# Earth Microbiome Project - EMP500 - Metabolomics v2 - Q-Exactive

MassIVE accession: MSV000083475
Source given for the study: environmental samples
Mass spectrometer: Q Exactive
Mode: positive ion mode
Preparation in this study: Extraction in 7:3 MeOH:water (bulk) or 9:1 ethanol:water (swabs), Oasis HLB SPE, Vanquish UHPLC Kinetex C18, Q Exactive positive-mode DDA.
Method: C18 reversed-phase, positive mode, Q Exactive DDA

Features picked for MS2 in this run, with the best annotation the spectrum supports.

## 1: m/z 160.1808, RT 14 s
s over 30% | 72.0810 [C4H10N+ (loss of C4H12N2)]
m 10 to 30% | 126.1278, 160.1809 [C8H22N3+ (precursor)]
w up to 10% | 113.9638, 131.9741, 149.0079, 100.0506, 89.1073
Annotation?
Composition C8H22N3+; not identified further.

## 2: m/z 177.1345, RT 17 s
s over 30% | 118.0862 [C5H12NO2+ (loss of CH5N3)]
m 10 to 30% | 177.1314
w up to 10% | 60.0561, 96.9217, 133.0738, 80.9479, 60.0812, 62.9822, 61.0845
Identity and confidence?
Composition C6H17N4O2+; not identified further. This ion alone may not settle the call.

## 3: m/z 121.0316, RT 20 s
s over 30% | 121.0317 [C4H9O2S+ (precursor)], 61.0110 [C2H5S+ (loss of C2H4O2)], 62.0189
m 10 to 30% | 63.0267 [C2H7S+ (loss of C2H2O2)]
w up to 10% | 75.0265 [C3H7S+ (loss of CH2O2)], 59.0495 [C3H7O+ (loss of CH2OS)], 103.0212 [C4H7OS+ (loss of H2O)]
What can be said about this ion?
Ion C4H9O2S+, likely [M+H]+ of C4H8O2S; structure open.

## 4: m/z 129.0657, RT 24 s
s over 30% | 83.0605 [C4H7N2+ (loss of CH2O2)], 129.0657 [C5H9N2O2+ (precursor)]
m 10 to 30% | 100.0392 [C4H6NO2+ (loss of CH3N)]
w up to 10% | 101.0709 [C4H9N2O+ (loss of CO)], 88.0393 [C3H6NO2+ (loss of C2H3N)], 59.0608 [C2H7N2+ (loss of C3H2O2)]
What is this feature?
Ion C5H9N2O2+, likely [M+H]+ of C5H8N2O2; structure open.
Ranked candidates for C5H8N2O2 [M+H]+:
  0.10 1,2,5,6-tetrahydropyrimidine-6-carboxylic acid, O=C(O)C1CC=NCN1
  0.08 1,2,3,6-tetrahydropyrazine-2-carboxylic acid, O=C(O)C1CN=CCN1
  0.82 something else

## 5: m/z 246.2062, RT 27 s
s over 30% | 246.2063 [C13H28NO3+ (precursor)], 146.1174 [C7H16NO2+], 102.0913 [C5H12NO+]
m 10 to 30% | 106.0862 [C4H12NO2+]
w up to 10% | 73.0286 [C3H5O2+], 62.0604 [C2H8NO+], 123.1167 [C9H15+], 85.0648 [C5H9O+], 84.0808 [C5H10N+], 129.0909 [C7H13O2+]
Annotation?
Ion C13H28NO3+, likely [M+H]+ of C13H27NO3; structure open.
Ranked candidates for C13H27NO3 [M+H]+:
  0.18 CC1(C)CC(O)CC(C)(C)N1CCOCCO (in silico)
  0.05 CC1(C)CC(OCCO)CC(C)(C)N1CCO
  0.03 CC(C)(O)CON1C(C)(C)CC(O)CC1(C)C
  0.74 something else

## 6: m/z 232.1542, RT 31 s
s over 30% | 232.1542 [C11H22NO4+ (precursor)]
m 10 to 30% | 176.0916 [C7H14NO4+ (loss of C4H8)], 214.1436 [C11H20NO3+ (loss of H2O)]
w up to 10% | 100.1120 [C6H14N+], 158.0810 [C7H12NO3+ (loss of C4H10O)], 88.1120 [C5H14N+], 97.0284 [C5H5O2+], 71.0858 [C5H11+], 172.1333 [C9H18NO2+ (loss of C2H4O2)], 74.0603 [C3H8NO+]
Annotation?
Composition C11H22NO4+; not identified further.

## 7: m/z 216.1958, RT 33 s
s over 30% | 216.1957 [C12H26NO2+ (precursor)], 116.1069 [C6H14NO+]
m 10 to 30% | 76.0759 [C3H10NO+], 116.0705 [C5H10NO2+]
w up to 10% | 117.0739, 72.0810 [C4H10N+], 60.0560, 102.0913 [C5H12NO+], 85.0648 [C5H9O+], 73.0842
Identity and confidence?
Ion C12H26NO2+, likely [M+H]+ of C12H25NO2; structure open.
Ranked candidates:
  0.15 1-(2-hydroxypropyl)-2,2,6,6-tetramethylpiperidin-4-ol, CC(O)CN1C(C)(C)CC(O)CC1(C)C as [M+H]+
  0.08 1-(3-hydroxypropyl)-2,2,6,6-tetramethylpiperidin-4-ol, CC1(C)CC(O)CC(C)(C)N1CCCO as [M+H]+ (in silico)
  0.03 CC1(C)CC(O)CC(C)(C)[N+]1(C)CCO as [M]+
  0.74 something else

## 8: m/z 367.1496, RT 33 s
s over 30% | 230.0812 [C13H12NO3+], 229.0970 [C13H13N2O2+], 144.0807 [C10H10N+], 156.0807 [C11H10N+], 247.1076 [C13H15N2O3+], 188.0702 [C11H10NO2+], 184.0756 [C12H10NO+], 202.0867 [C12H12NO2+], 367.1527 [C17H23N2O7+ (precursor)], 170.0599 [C11H8NO+]
Annotation?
C17H23N2O7+ fits the precursor and fragments; [M+H]+ of C17H22N2O7. Structure not assigned.

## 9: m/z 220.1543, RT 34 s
s over 30% | 202.1435 [C10H20NO3+ (loss of H2O)], 146.0810 [C6H12NO3+ (loss of C4H10O)]
m 10 to 30% | 220.1539 [C10H22NO4+ (precursor)]
w up to 10% | 90.0549 [C3H8NO2+], 88.1121 [C5H14N+], 130.1225 [C7H16NO+ (loss of C3H6O3)], 184.1329, 100.1120, 160.1331, 142.1225
Best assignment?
Ion C10H22NO4+, likely [M+H]+ of C10H21NO4; structure open.

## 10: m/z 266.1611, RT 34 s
s over 30% | 266.1609 [C12H20N5O2+ (precursor)], 136.0392 [C7H6NO2+], 178.0609 [C8H8N3O2+ (loss of C4H12N2)], 114.1025 [C5H12N3+], 152.0565 [C5H6N5O+]
m 10 to 30% | 72.0810 [C4H10N+]
w up to 10% | 97.0647 [C6H9O+], 249.1345 [C12H17N4O2+ (loss of NH3)], 232.1079, 207.1131 [C11H15N2O2+ (loss of CH5N3)]
Best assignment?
Ion C12H20N5O2+, likely [M+H]+ of C12H19N5O2; structure open.
Ranked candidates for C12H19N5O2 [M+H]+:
  0.12 N=C(N)NCCCCNC(=O)c1cc(N)ccc1O (in silico)
  0.88 something else

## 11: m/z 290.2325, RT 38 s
s over 30% | 290.2324 [C15H32NO4+ (precursor)], 102.0913 [C5H12NO+]
m 10 to 30% | 146.1174 [C7H16NO2+], 190.1436 [C9H20NO3+], 106.0864 [C4H12NO2+]
w up to 10% | 150.1127 [C6H16NO3+], 86.0966 [C5H12N+], 85.0648 [C5H9O+], 174.0383, 123.1167 [C9H15+]
Best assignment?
Composition C15H32NO4+; not identified further.

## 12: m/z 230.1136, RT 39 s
s over 30% | 230.1141 [C9H16N3O4+ (precursor)], 156.0768 [C6H10N3O2+ (loss of C3H6O2)], 60.0560, 112.0505 [C4H6N3O+]
m 10 to 30% | 212.1031 [C9H14N3O3+ (loss of H2O)], 85.0285 [C4H5O2+], 194.0923 [C9H12N3O2+ (loss of 2 H2O)], 138.0658 [C6H8N3O+ (loss of C3H8O3)], 115.0752 [C6H11O2+]
w up to 10% | 170.0814 [C8H12NO3+ (loss of CH4N2O)]
Best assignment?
Ion C9H16N3O4+, likely [M+H]+ of C9H15N3O4; structure open.

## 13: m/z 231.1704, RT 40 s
s over 30% | 231.1704 [C11H23N2O3+ (precursor)]
m 10 to 30% | 60.0812 [C3H10N+], 185.1647 [C10H21N2O+ (loss of CH2O2)], 85.0284 [C4H5O2+]
w up to 10% | 144.1020 [C7H14NO2+ (loss of C4H9NO)], 72.0810 [C4H10N+], 185.0376, 70.0654 [C4H8N+], 60.0561, 173.0812
Identity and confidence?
Composition C11H23N2O3+; not identified further.
Ranked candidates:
  0.07 CCC(C)C(NC(=O)C[N+](C)(C)C)C(=O)[O-] as [M]+
  0.04 CC(C)CC(NC(=O)C[N+](C)(C)C)C(=O)[O-] as [M+H]+
  0.89 something else

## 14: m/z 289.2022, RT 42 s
s over 30% | 215.1178 [C13H15N2O+ (loss of C3H10N2)], 289.2021 [C16H25N4O+ (precursor)]
m 10 to 30% | 130.0650 [C9H8N+]
w up to 10% | 272.1760 [C16H22N3O+ (loss of NH3)], 271.1912 [C16H23N4+ (loss of H2O)], 159.0915 [C10H11N2+]
Which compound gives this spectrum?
Ion C16H25N4O+, likely [M+H]+ of C16H24N4O; structure open.

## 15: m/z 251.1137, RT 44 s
s over 30% | 137.0457 [C5H5N4O+], 251.1142 [C11H15N4O3+ (precursor)]
m 10 to 30% | 97.0649 [C6H9O+]
w up to 10% | 233.1033 [C11H13N4O2+ (loss of H2O)], 138.0525, 69.0702 [C5H9+], 233.1581, 73.0652 [C4H9O+], 177.1106, 86.0966
What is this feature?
Ion C11H15N4O3+, likely [M+H]+ of C11H14N4O3; structure open.
Ranked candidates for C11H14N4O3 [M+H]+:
  0.18 O=C(O)CCCCCn1cnc2c(=O)[nH]cnc21 (in silico)
  0.06 Aristeromycin M, CC1CC(n2cnc3c(=O)[nH]cnc32)C(O)C1O
  0.76 something else

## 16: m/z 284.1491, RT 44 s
s over 30% | 266.1386 [C14H20NO4+ (loss of H2O)], 105.0698 [C8H9+]
m 10 to 30% | 134.0963 [C9H12N+]
w up to 10% | 248.1279 [C14H18NO3+ (loss of 2 H2O)], 284.1488 [C14H22NO5+ (precursor)]
Which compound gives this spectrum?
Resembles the [M+H]+ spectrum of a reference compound (OCC(O)C(O)C(O)C(CO)NCCc1ccccc1, m/z 286.1649); the precursor differs by -H2. Ion C14H22NO5+, neutral C14H21NO5. Suggests two fewer hydrogens (one more ring or double bond).

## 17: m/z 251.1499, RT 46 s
s over 30% | 251.1503 [C12H19N4O2+ (precursor)], 121.0283 [C7H5O2+], 192.1016 [C11H14NO2+ (loss of CH5N3)], 191.1176 [C11H15N2O+ (loss of CH4N2O)], 234.1235 [C12H16N3O2+ (loss of NH3)]
m 10 to 30% | 137.0457 [C5H5N4O+], 115.0865 [C5H11N2O+], 114.1025 [C5H12N3+]
w up to 10% | 72.0810 [C4H10N+], 97.0648 [C6H9O+]
Best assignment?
Composition C12H19N4O2+; not identified further.

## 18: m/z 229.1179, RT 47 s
s over 30% | 116.0705 [C5H10NO2+], 86.0964 [C5H12N+]
m 10 to 30% | 70.0654 [C4H8N+], 183.1126 [C9H15N2O2+ (loss of CH2O2)], 72.0810 [C4H10N+], 84.0444 [C4H6NO+]
w up to 10% | 118.0861 [C5H12NO2+], 69.0702 [C5H9+]
Which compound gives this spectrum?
Ion C10H17N2O4+, likely [M+H]+ of C10H16N2O4; structure open.
Ranked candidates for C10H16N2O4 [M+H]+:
  0.24 Pyroglutamylvaline, CC(C)C(NC(=O)C1CCC(=O)N1)C(=O)O
  0.03 Hydroxyprolyl-Proline, O=C(O)C1CCCN1C(=O)C1CC(O)CN1
  0.03 CC(C)C(N)C(=O)N1C(=O)CCC1C(=O)O
  0.70 something else

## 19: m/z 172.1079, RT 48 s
s over 30% | 60.0560
m 10 to 30% | 57.0703 [C4H9+], 172.1084 [C7H14N3O2+ (precursor)], 100.1119 [C6H14N+ (loss of CN2O2)], 85.0648 [C5H9O+ (loss of C2H5N3O)]
w up to 10% | 144.1126 [C6H14N3O+ (loss of CO)], 84.0444 [C4H6NO+ (loss of C3H8N2O)], 102.0548 [C4H8NO2+ (loss of C3H6N2)], 148.9767, 102.0912 [C5H12NO+ (loss of C2H2N2O)]
Annotation?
Ion C7H14N3O2+, likely [M+H]+ of C7H13N3O2; structure open.

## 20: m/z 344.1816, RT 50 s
s over 30% | 70.0654 [C4H8N+], 231.0975 [C9H15N2O5+], 116.0704 [C5H10NO2+], 86.0964 [C5H12N+]
m 10 to 30% | 183.1488 [C10H19N2O+], 344.1799 [C15H26N3O6+ (precursor)], 112.0864 [C5H10N3+], 112.1121 [C7H14N+]
w up to 10% | 211.1440 [C11H19N2O2+], 84.0448 [C4H6NO+]
Identity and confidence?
Ion C15H26N3O6+, likely [M+H]+ of C15H25N3O6; structure open. Class: Polypeptides.
Ranked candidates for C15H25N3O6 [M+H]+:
  0.49 Ile-Asp-Pro, CCC(C)C(N)C(=O)NC(CC(=O)O)C(=O)N1CCCC1C(=O)O
  0.11 Leu-Asp-Pro, CC(C)CC(N)C(=O)NC(CC(=O)O)C(=O)N1CCCC1C(=O)O
  0.40 something else

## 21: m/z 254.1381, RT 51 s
s over 30% | 105.0698 [C8H9+], 236.1278 [C13H18NO3+ (loss of H2O)], 194.1290 [C12H18O2+•]
m 10 to 30% | 134.0963 [C9H12N+]
w up to 10% | 122.0965 [C8H12N+], 164.1064 [C10H14NO+ (loss of C3H6O3)], 176.1066, 218.1176, 146.0965
What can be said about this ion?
Ion C13H20NO4+, likely [M+H]+ of C13H19NO4; structure open.

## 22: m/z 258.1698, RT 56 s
s over 30% | 258.1693 [C13H24NO4+ (precursor)], 58.0656 [C3H8N+], 123.1167 [C9H15+]
m 10 to 30% | 84.0807 [C5H10N+], 104.1069 [C5H14NO+]
w up to 10% | 212.1652 [C12H22NO2+ (loss of CH2O2)], 81.0700 [C6H9+], 72.0811 [C4H10N+], 86.0964 [C5H12N+], 60.0560
Best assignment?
Ion C13H24NO4+, likely [M+H]+ of C13H23NO4; structure open.
Ranked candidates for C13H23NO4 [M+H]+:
  0.39 4-oxo-4-(2,2,6,6-tetramethylpiperidin-4-yl)oxybutanoic acid, CC1(C)CC(OC(=O)CCC(=O)O)CC(C)(C)N1
  0.07 COC(=O)CC(=O)OC1CC(C)(C)NC(C)(C)C1
  0.54 something else

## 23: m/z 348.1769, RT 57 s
s over 30% | 189.0868 [C7H13N2O4+], 217.0820 [C8H13N2O5+], 171.0766 [C7H11N2O3+], 86.0965 [C5H12N+], 126.0550 [C6H8NO2+], 74.0601 [C3H8NO+], 132.1017 [C6H14NO2+]
m 10 to 30% | 129.0658 [C5H9N2O2+], 136.0620, 154.0499 [C7H8NO3+]
Best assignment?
Ion C14H26N3O7+, likely [M+H]+ of C14H25N3O7; structure open.

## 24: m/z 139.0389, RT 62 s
s over 30% | 111.0440 [C6H7O2+ (loss of CO)]
m 10 to 30% | 97.0648, 139.0390 [C7H7O3+ (precursor)], 65.0389 [C5H5+ (loss of C2H2O3)]
w up to 10% | 93.0699, 93.0335 [C6H5O+ (loss of CH2O2)], 121.0648, 79.0544, 111.0804, 95.0492
Identity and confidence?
Ion C7H7O3+, likely [M+H]+ of C7H6O3; structure open.
Ranked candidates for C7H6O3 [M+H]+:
  0.12 COC1=CC(=O)C=CC1=O
  0.09 4-methoxycyclohexa-3,5-diene-1,2-dione, COC1=CC(=O)C(=O)C=C1
  0.07 3-methoxy-[1,2]benzoquinone, COC1=CC=CC(=O)C1=O
  0.05 2-hydroxy-5-methylcyclohexa-2,5-diene-1,4-dione, CC1=CC(=O)C(O)=CC1=O
  0.04 4-(hydroxymethyl)cyclohexa-3,5-diene-1,2-dione, O=C1C=CC(CO)=CC1=O
  0.63 something else

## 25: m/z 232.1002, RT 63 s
s over 30% | 232.1003 [C10H18NO3S+ (precursor)], 109.1012 [C8H13+]
m 10 to 30% | 107.0855 [C8H11+], 124.0063 [C2H6NO3S+], 70.0655 [C4H8N+]
w up to 10% | 190.0533 [C7H12NO3S+ (loss of C3H6)], 136.1122 [C9H14N+ (loss of CH4O3S)], 94.0652 [C6H8N+], 150.0217 [C4H8NO3S+ (loss of C6H10)], 85.0286 [C4H5O2+]
Annotation?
Ion formula probably C10H18NO3S+.

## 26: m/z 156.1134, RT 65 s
s over 30% | 86.0965 [C5H12N+ (loss of C2H2N2O)], 156.1131 [C7H14N3O+ (precursor)]
m 10 to 30% | 128.1181 [C6H14N3+ (loss of CO)]
Best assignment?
Ion C7H14N3O+, likely [M+H]+ of C7H13N3O; structure open.
Ranked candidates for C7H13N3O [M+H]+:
  0.15 2-amino-4-butyl-1,4-dihydroimidazol-5-one, CCCCC1N=C(N)NC1=O
  0.10 2-amino-4,4-diethyl-1H-imidazol-5-one, CCC1(CC)N=C(N)NC1=O
  0.05 2-amino-4-(2-methylpropyl)-1,4-dihydroimidazol-5-one, CC(C)CC1N=C(N)NC1=O
  0.70 something else

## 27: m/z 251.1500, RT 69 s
s over 30% | 251.1508 [C12H19N4O2+ (precursor)], 121.0283 [C7H5O2+], 192.1018 [C11H14NO2+ (loss of CH5N3)], 137.0457 [C5H5N4O+], 191.1177 [C11H15N2O+ (loss of CH4N2O)], 234.1237 [C12H16N3O2+ (loss of NH3)]
m 10 to 30% | 115.0866 [C5H11N2O+], 114.1024 [C5H12N3+]
w up to 10% | 72.0809 [C4H10N+], 138.0527
What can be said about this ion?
Composition C12H19N4O2+; not identified further.

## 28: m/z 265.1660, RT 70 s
s over 30% | 265.1663 [C13H21N4O2+ (precursor)], 192.1017 [C11H14NO2+ (loss of C2H7N3)], 121.0283 [C7H5O2+], 191.1176 [C11H15N2O+ (loss of C2H6N2O)], 176.1069 [C11H14NO+ (loss of C2H7N3O)]
m 10 to 30% | 129.1022 [C6H13N2O+], 209.1282 [C11H17N2O2+ (loss of C2H4N2)], 72.0810 [C4H10N+], 234.1235 [C12H16N3O2+ (loss of CH5N)], 248.1395 [C13H18N3O2+ (loss of NH3)]
What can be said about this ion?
Ion C13H21N4O2+, likely [M+H]+ of C13H20N4O2; structure open.

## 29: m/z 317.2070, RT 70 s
s over 30% | 84.0808 [C5H10N+], 128.0706 [C6H10NO2+], 130.0863 [C6H12NO2+]
m 10 to 30% | 317.2086 [C15H29N2O5+ (precursor)], 203.1024 [C8H15N2O4+], 142.0863 [C7H12NO2+], 98.0964 [C6H12N+]
w up to 10% | 82.0651 [C5H8N+], 147.1126 [C6H15N2O2+], 70.0653 [C4H8N+]
Best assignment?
Ion C15H29N2O5+, likely [M+H]+ of C15H28N2O5; structure open.

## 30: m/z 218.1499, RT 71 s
s over 30% | 218.1502 [C9H20N3O3+ (precursor)], 84.0557 [C3H6N3+], 158.1174 [C8H16NO2+ (loss of CH4N2O)], 200.1392 [C9H18N3O2+ (loss of H2O)], 60.0448 [C2H6NO+]
m 10 to 30% | 100.0506 [C3H6N3O+], 60.0561, 112.1122 [C7H14N+], 182.1288 [C9H16N3O+ (loss of 2 H2O)], 102.0661 [C3H8N3O+]
Identity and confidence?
Composition C9H20N3O3+; not identified further. Class: Carboxylic acids and derivatives.

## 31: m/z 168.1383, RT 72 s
s over 30% | 168.1382 [C10H18NO+ (precursor)]
m 10 to 30% | 60.0448 [C2H6NO+], 70.0654 [C4H8N+ (loss of C6H10O)], 109.1011 [C8H13+ (loss of C2H5NO)], 81.0700 [C6H9+ (loss of C4H9NO)], 107.0856 [C8H11+ (loss of C2H7NO)]
w up to 10% | 108.0806 [C7H10N+ (loss of C3H8O)], 110.0679, 67.0545 [C5H7+], 108.0887
Which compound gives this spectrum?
Composition C10H18NO+; not identified further.

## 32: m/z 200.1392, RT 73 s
s over 30% | 60.0560, 84.0556 [C3H6N3+], 200.1392 [C9H18N3O2+ (precursor)], 107.0490 [C7H7O+ (loss of C2H11N3O)]
m 10 to 30% | 154.1226, 155.1172 [C8H15N2O+ (loss of CH3NO)], 95.0853 [C7H11+], 94.0649 [C6H8N+], 112.1118 [C7H14N+ (loss of C2H4N2O2)], 100.0505 [C3H6N3O+]
Identity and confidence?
Ion formula probably C9H18N3O2+.

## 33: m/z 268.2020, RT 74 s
s over 30% | 268.2021 [C14H26N3O2+ (precursor)], 221.1649 [C13H21N2O+ (loss of CH5NO)]
m 10 to 30% | 251.1755 [C14H23N2O2+ (loss of NH3)], 95.0605 [C5H7N2+], 209.0805, 112.0869 [C5H10N3+]
w up to 10% | 60.0560, 177.0549, 120.0810 [C8H10N+], 245.0119
What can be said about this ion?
Ion C14H26N3O2+, likely [M+H]+ of C14H25N3O2; structure open.

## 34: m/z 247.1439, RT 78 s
s over 30% | 188.0704 [C11H10NO2+ (loss of C3H9N)], 60.0812 [C3H10N+], 146.0596 [C9H8NO+]
m 10 to 30% | 86.0964 [C5H12N+]
w up to 10% | 124.0866, 72.0811 [C4H10N+], 247.1465 [C14H19N2O2+ (precursor)], 150.9917, 84.0812 [C5H10N+], 116.0708 [C5H10NO2+]
Which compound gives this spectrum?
Composition C14H19N2O2+; not identified further. Class: Carboxylic acids and derivatives.

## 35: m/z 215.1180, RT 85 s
s over 30% | 215.1180 [C13H15N2O+ (precursor)], 130.0651 [C9H8N+ (loss of C4H7NO)]
w up to 10% | 159.0919 [C10H11N2+ (loss of C3H4O)], 115.0323, 187.0864 [C11H11N2O+ (loss of C2H4)], 72.0811 [C4H10N+], 86.0965, 116.0700, 70.0654 [C4H8N+], 169.0431
Identity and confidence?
Ion C13H15N2O+, likely [M+H]+ of C13H14N2O; structure open.

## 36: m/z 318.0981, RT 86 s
s over 30% | 203.9936 [C4H7NNaO5S+], 174.0195 [C4H9NNaO3S+]
m 10 to 30% | 148.0038, 272.0926 [C10H19NNaO4S+ (loss of CH2O2)], 318.0982 [C11H21NNaO6S+ (precursor)]
w up to 10% | 300.0873 [C11H19NNaO5S+ (loss of H2O)], 160.0041 [C3H7NNaO3S+]
Which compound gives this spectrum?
Ion C11H21NNaO6S+, likely [M+Na]+ of C11H21NO6S; structure open.

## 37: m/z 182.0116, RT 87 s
s over 30% | 108.9954 [C2H5O3S+ (loss of C2H3NO2)], 136.0062 [C3H6NO3S+ (loss of CH2O2)]
m 10 to 30% | 127.0059 [C2H7O4S+ (loss of C2HNO)], 182.0113 [C4H8NO5S+ (precursor)]
w up to 10% | 126.0219
Identity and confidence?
Composition C4H8NO5S+; not identified further.

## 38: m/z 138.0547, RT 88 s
s over 30% | 138.0549 [C7H8NO2+ (precursor)]
m 10 to 30% | 96.0444 [C5H6NO+ (loss of C2H2O)], 124.0393 [C6H6NO2+ (loss of CH2)]
w up to 10% | 121.1010, 94.0651 [C6H8N+ (loss of CO2)], 128.9507, 55.9348, 67.0546 [C5H7+ (loss of C2HNO2)], 114.9709, 110.1045
What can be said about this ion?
Composition C7H8NO2+; not identified further.
